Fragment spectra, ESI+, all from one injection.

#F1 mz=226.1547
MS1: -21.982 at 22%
58.0650 254 C3H8N+ loss of C8H12N2O2
70.0651 782 C4H8N+ loss of C7H12N2O2
70.0699 174
84.0436 208 C4H6NO+ loss of C7H14N2O
84.0806 500 C5H10N+ loss of C6H10N2O2
125.0710 546 C6H9N2O+ loss of C5H11NO
174.2125 186
209.1287 999 C11H17N2O2+ loss of NH3
226.1555 271 C11H20N3O2+ precursor
Call: Likely formula C11H19N3O2 ([M+H]+, ion C11H20N3O2+). Likely class: Carboxylic acids and derivatives. (p = 0.79). tR 826 s. CE 50.
Ranked candidates for C11H19N3O2 [M+H]+: 0.30 NCCCCC1NC(=O)C2CCCN2C1=O; 0.70 other

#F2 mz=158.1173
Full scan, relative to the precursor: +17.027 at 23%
56.0494 178 C3H6N+ loss of C5H10O2
65.9571 147
70.0649 250 C4H8N+ loss of C4H8O2
112.0872 210
112.1119 999 C7H14N+ loss of CH2O2
158.1174 359 C8H16NO2+ precursor
Call: Likely formula C8H15NO2 ([M+H]+, ion C8H16NO2+). Likely class: Carboxylic acids and derivatives. (p = 0.98). tR 826 s. CE 50.

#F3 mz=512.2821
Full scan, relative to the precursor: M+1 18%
70.0652 235 C4H8N+
84.0809 264 C5H10N+
110.0711 999 C5H8N3+
116.1137 100
129.1023 165 C6H13N2O+
156.0767 135 C6H10N3O2+
178.1343 138 C10H16N3+
201.8666 96
223.1550 192 C11H19N4O+
260.2455 89
390.1147 102
Call: Likely formula C22H37N7O7 ([M+H]+, ion C22H38N7O7+). Likely class: Polypeptides. (p = 0.92). tR 828 s. CE 50.
Ranked candidates for C22H37N7O7 [M+H]+: 0.06 CCC(C)C(NC(=O)C(N)Cc1cnc[nH]1)C(=O)NC(CCCCN)C(=O)NC(CC(=O)O)C(=O)O (in silico); 0.04 CC(C)CC(NC(=O)C(N)Cc1cnc[nH]1)C(=O)NC(CCCCN)C(=O)NC(CC(=O)O)C(=O)O (in silico); 0.90 other

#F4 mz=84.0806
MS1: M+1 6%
42.0337 12 C2H4N+ loss of C3H6
55.0542 23 C4H7+ loss of CH3N
56.0494 192 C3H6N+ loss of C2H4
67.0541 21 C5H7+ loss of NH3
82.0649 7
84.0807 999 C5H10N+ precursor
Call: Composition C5H10N+; not identified further. (p = 1.00). tR 827 s. CE 50.

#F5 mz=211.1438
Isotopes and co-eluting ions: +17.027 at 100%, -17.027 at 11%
70.0651 999 C4H8N+ loss of C7H11NO2
72.0809 369 C4H10N+ loss of C7H9NO2
84.0807 270 C5H10N+ loss of C6H9NO2
98.0600 964 C5H8NO+ loss of C6H11NO
116.1585 145
191.2180 166
211.1441 442 C11H19N2O2+ precursor
Call: Composition C11H19N2O2+; not identified further. Likely class: Carboxylic acids and derivatives. (p = 1.00). tR 826 s. CE 50.

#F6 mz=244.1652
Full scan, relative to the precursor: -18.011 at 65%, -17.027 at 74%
70.0650 999 C4H8N+ loss of C7H14N2O3
75.8893 54
84.0808 415 C5H10N+ loss of C6H12N2O3
130.0861 59 C6H12NO2+ loss of C5H10N2O
147.1123 74 C6H15N2O2+ loss of C5H7NO
Call: Composition C11H22N3O3+; not identified further. Likely class: Carboxylic acids and derivatives. Possibly formed in the source. (p = 1.00). tR 827 s. CE 50.

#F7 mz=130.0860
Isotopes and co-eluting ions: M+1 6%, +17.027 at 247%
56.0494 26
84.0444 31
84.0806 999 C5H10N+ loss of CH2O2
130.0861 237 C6H12NO2+ precursor
Call: Composition C6H12NO2+; not identified further. Likely class: Carboxylic acids and derivatives. Possibly formed in the source. (p = 1.00). tR 828 s. CE 50.

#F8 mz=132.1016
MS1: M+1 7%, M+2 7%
41.0385 42 C3H5+ loss of C3H9NO2
43.0542 34 C3H7+ loss of C3H7NO2
44.0494 136 C2H6N+ loss of C4H8O2
56.0495 53
57.0334 175
58.0288 48
68.0495 44
69.0336 25
69.0698 54 C5H9+ loss of CH5NO2
70.0650 37
84.0443 43
84.0806 24
86.0602 69
86.0963 999 C5H12N+ loss of CH2O2
87.0264 23
132.1020 40 C6H14NO2+ precursor
Call: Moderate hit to Leucine, CC(C)CC(N)C(=O)O; C6H13NO2 as [M+H]+. The formula is firmer than the structure. The spectrum does not separate it from Norleucine (CCCCC(N)C(=O)O). Class: Organic acids and derivatives > Carboxylic acids and derivatives. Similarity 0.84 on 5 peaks. tR 827 s. CE 50.

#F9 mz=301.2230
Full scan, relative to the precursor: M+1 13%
56.0495 42 C3H6N+
58.0650 242 C3H8N+
70.0651 84 C4H8N+
82.0651 30
84.0807 999 C5H10N+
110.0962 247 C7H12N+ loss of C7H17N3O3
112.1120 48 C7H14N+ loss of C7H15N3O3
127.1226 79 C7H15N2+ loss of C7H14N2O3
130.0857 66 C6H12NO2+ loss of C8H17N3O
155.1181 28
156.1023 25
173.1285 120 C8H17N2O2+ loss of C6H12N2O
284.1965 58 C14H26N3O3+ loss of NH3
301.2241 32 C14H29N4O3+ precursor
Call: Likely formula C14H28N4O3 ([M+H]+, ion C14H29N4O3+). Likely class: Carboxylic acids and derivatives. (p = 0.85). tR 828 s. CE 50.

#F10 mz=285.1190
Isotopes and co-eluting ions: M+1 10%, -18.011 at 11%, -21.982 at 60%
70.0651 67 C4H8N+
83.0605 96 C4H7N2+
84.0446 81 C4H6NO+
93.0442 70 C5H5N2+ loss of C6H12N2O5
106.0925 50
110.0711 999 C5H8N3+ loss of C6H9NO5
156.0771 206 C6H10N3O2+ loss of C5H7NO3
191.1155 50
217.2529 56
221.1045 59
Call: Likely formula C11H16N4O5 ([M+H]+, ion C11H17N4O5+). Likely class: Carboxylic acids and derivatives. (p = 0.98). tR 826 s. CE 50.
Ranked candidates for C11H16N4O5 [M+H]+: 0.23 Glutamylhistidine, NC(CCC(=O)O)C(=O)NC(Cc1c[nH]cn1)C(=O)O; 0.77 other

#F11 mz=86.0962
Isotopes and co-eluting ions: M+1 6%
41.0385 114 C3H5+ loss of C2H7N
42.0338 11
43.0541 96 C3H7+ loss of C2H5N
44.0494 349 C2H6N+ loss of C3H6
57.0571 24
58.0650 12
69.0333 14
69.0698 127 C5H9+ loss of NH3
86.0963 999 C5H12N+ precursor
Call: Composition C5H12N+; not identified further. Possibly formed in the source. (p = 1.00). tR 827 s. CE 50.

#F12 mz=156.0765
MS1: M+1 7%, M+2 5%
82.0522 46
83.0603 110 C4H7N2+ from *Cc1cnc[nH]1
84.0808 31
93.0449 94 C5H5N2+ loss of CH5NO2
95.0605 99 C5H7N2+ loss of CH3NO2
110.0712 999 C5H8N3+ histidine immonium
156.0771 83 C6H10N3O2+ precursor
Call: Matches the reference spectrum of histidine. Formula C6H9N3O2, ion [M+H]+, structure NC(Cc1cnc[nH]1)C(=O)O. Stereochemistry is not determined. Class: Organic acids and derivatives > Carboxylic acids and derivatives. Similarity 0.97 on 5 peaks. Co-elutes with F10, which gives this ion as a fragment: possibly formed in the source. tR 826 s. CE 50.

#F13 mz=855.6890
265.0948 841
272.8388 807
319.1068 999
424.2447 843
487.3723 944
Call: Unassigned. tR 826 s. CE 50.

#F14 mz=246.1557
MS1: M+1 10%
56.0139 40
60.0555 252
65.0958 37
70.0650 882 C4H8N+ loss of C5H12N4O3
71.0493 52
72.0807 340 C4H10N+ loss of C5H10N4O3
84.0806 999 C5H10N+ loss of C4H10N4O3
86.0962 60 C5H12N+ loss of C4H8N4O3
87.0998 36
112.0870 141 C5H10N3+ loss of C4H10N2O3
114.0662 212 C4H8N3O+ loss of C5H12N2O2
115.0867 105 C5H11N2O+ loss of C4H9N3O2
116.0705 298 C5H10NO2+ loss of C4H10N4O
129.1020 72 C6H13N2O+ loss of C3H7N3O2
130.0859 111
130.0972 85 C5H12N3O+ loss of C4H8N2O2
147.1134 107
158.0921 308 C6H12N3O2+ loss of C3H8N2O
158.8160 49
175.1187 532 C6H15N4O2+ loss of C3H5NO
186.1244 48 C8H16N3O2+ loss of CH4N2O
187.1090 61
229.1301 82 C9H17N4O3+ loss of NH3
246.1553 302 C9H20N5O3+ precursor
Call: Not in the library, but it fragments like Valylarginine (CC(C)C(N)C(=O)NC(CCCN=C(N)N)C(=O)O) offset by -28.0313 = -C2H4. So [M+H]+ of C9H19N5O3. The link is tentative. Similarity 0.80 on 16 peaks. tR 827 s. CE 50.

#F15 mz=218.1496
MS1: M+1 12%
84.0807 999 C5H10N+ loss of C4H10N2O3
129.1022 190 C6H13N2O+ loss of C3H7NO2
130.0861 323 C6H12NO2+ loss of C3H8N2O
147.1126 168 C6H15N2O2+ loss of C3H5NO
Call: Composition C9H20N3O3+; not identified further. Likely class: Carboxylic acids and derivatives. (p = 1.00). tR 828 s. CE 50.

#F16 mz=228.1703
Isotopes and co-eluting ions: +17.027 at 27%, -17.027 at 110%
70.0651 446 C4H8N+ loss of C7H14N2O2
72.0809 558 C4H10N+ loss of C7H12N2O2
84.0808 999 C5H10N+ loss of C6H12N2O2
99.0919 389 C5H11N2+ loss of C6H11NO2
112.0757 283 C6H10NO+ loss of C5H12N2O
127.0866 464 C6H11N2O+ loss of C5H11NO
129.1027 296 C6H13N2O+ loss of C5H9NO
211.1448 917 C11H19N2O2+ loss of NH3
Call: Composition C11H22N3O2+; not identified further. (p = 0.97). tR 827 s. CE 50.

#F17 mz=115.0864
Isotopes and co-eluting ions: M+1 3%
70.0650 999 C4H8N+ loss of CH3NO
97.0761 41 C5H9N2+ loss of H2O
115.0862 116 C5H11N2O+ precursor
Call: Composition C5H11N2O+; not identified further. Likely class: Carboxylic acids and derivatives. (p = 1.00). tR 829 s. CE 50.
Ranked candidates: 0.11 3-aminopiperidin-2-one, NC1CCCNC1=O as [M+H]+; 0.11 Ornithine, NCCCC(N)C(=O)O as [M+H-H2O]+; 0.04 prolinamide, NC(=O)C1CCCN1 as [M+H]+; 0.74 other

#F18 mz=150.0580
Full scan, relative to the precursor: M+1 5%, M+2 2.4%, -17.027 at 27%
45.0434 69
45.9175 66
56.0494 999 C3H6N+ loss of C2H6O2S
61.0107 725 C2H5S+ loss of C3H7NO2
74.0237 63 C2H4NO2+ loss of C3H8S
87.0263 119 C4H7S+ loss of CH5NO2
102.0552 113 C4H8NO2+ loss of CH4S
104.0529 410 C4H10NS+ loss of CH2O2
121.9719 59
133.0318 264 C5H9O2S+ loss of NH3
Call: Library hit: Methionine; C5H11NO2S; [M+H]+; CSCCC(N)C(=O)O. Isomers are not excluded. Class: Organic acids and derivatives / Carboxylic acids and derivatives. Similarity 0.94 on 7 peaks. tR 827 s. CE 50.

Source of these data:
Source: Escherichia coli
Acquired on: Thermo Orbitrap Exploris 240
Material: culture supernatant
Time: 4 h
Strain: clinical isolate
Dose: 4x MIC
Dataset: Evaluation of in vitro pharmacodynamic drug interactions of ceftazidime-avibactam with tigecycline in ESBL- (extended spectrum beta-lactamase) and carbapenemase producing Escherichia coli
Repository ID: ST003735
